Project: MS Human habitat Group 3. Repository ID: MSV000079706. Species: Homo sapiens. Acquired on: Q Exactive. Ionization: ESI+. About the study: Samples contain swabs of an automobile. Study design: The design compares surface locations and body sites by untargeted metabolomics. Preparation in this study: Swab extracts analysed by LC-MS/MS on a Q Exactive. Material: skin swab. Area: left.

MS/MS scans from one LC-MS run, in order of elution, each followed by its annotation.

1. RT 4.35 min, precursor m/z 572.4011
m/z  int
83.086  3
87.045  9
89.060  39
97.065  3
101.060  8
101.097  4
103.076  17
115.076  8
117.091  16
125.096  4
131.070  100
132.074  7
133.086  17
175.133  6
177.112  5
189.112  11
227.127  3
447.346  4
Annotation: Ion C27H58NO11+, likely [M+NH4]+ of C27H54O11; structure open.

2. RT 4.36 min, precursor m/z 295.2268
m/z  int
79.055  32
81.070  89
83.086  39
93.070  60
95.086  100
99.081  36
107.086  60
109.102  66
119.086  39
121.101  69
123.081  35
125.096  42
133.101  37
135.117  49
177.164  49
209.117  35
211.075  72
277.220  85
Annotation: Ion C18H31O3+, likely [M+H]+ of C18H30O3; structure open.

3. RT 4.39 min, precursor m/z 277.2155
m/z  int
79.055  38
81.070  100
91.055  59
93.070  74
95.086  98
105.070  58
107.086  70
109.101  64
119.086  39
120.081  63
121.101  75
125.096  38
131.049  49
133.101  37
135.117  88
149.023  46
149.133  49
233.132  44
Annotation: Level 3: C18H30O3 | [M+H-H2O]+ | FA 18:3;O or isomer. (fatty acid)

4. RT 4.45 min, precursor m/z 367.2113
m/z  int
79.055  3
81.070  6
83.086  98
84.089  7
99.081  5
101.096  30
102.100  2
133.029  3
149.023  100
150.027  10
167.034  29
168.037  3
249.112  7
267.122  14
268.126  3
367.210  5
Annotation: The ion is C20H31O6+.

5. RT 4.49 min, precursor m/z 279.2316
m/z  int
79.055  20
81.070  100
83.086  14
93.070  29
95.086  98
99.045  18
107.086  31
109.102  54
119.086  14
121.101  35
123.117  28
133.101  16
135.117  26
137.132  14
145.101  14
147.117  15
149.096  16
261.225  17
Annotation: Lipid FA 18:3 (C18H30O2, [M+H]+), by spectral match. Class: fatty acid.

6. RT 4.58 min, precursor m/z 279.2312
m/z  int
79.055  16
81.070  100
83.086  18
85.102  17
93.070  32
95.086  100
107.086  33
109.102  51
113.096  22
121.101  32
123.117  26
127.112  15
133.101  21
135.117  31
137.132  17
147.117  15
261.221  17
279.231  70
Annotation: The ion is C18H31O2+. Class: Fatty Acyls.

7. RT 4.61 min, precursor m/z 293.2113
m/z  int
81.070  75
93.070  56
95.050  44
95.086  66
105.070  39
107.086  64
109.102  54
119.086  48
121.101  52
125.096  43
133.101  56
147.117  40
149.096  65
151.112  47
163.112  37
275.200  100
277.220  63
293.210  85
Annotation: The ion is C18H29O3+.

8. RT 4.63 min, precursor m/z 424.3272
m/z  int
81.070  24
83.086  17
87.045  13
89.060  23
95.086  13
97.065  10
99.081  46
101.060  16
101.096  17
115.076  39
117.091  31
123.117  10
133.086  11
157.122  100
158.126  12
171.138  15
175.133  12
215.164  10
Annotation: Ion C21H46NO7+, likely [M+NH4]+ of C21H42O7; structure open.
Ranked candidates for C21H42O7 [M+NH4]+: C=CCOCC(C)OCC(C)OCC(C)OCC(C)OCC(C)OCC(C)O: 17% | C=CCOCCCOCCCOCCCOCCCOCCCOCCCO (in silico): 4% | something else: 79%

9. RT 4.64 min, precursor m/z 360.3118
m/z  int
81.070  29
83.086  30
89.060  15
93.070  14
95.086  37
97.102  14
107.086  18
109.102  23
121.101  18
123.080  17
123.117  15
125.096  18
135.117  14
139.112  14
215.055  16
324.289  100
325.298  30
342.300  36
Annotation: Best ion formula, uncertain: C20H42NO4+.

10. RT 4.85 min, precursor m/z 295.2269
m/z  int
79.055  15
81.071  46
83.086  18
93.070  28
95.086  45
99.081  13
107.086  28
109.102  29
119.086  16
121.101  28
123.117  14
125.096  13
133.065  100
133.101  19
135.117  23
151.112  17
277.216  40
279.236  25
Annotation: Ion C18H31O3+, likely [M+H]+ of C18H30O3; structure open.

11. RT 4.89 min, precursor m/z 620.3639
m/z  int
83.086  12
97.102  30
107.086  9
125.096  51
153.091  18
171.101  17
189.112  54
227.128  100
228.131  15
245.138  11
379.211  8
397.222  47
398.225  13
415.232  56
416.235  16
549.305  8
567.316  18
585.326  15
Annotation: Best ion formula, uncertain: C30H54NO12+.

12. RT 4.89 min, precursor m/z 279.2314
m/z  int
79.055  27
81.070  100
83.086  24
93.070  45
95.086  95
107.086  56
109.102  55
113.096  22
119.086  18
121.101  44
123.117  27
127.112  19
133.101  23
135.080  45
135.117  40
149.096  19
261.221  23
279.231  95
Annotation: The ion is C18H31O2+.
